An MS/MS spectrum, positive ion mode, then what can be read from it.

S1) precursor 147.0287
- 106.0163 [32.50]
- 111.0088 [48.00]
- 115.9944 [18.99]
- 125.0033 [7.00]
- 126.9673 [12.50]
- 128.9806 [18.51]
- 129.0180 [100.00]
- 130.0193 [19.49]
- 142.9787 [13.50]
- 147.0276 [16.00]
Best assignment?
The ion is C5H7O5+. Confidence 0.99. Observed at 376 s.
Candidates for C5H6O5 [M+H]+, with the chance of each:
- Acetonedicarboxylic acid, O=C(O)CC(=O)CC(=O)O 27%
- something else 73%

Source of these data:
Source: Mus musculus
Mass spectrometer: maXis
Material: cecum
Project: Autism MIA mouse model 20140808
Tags: proteomics
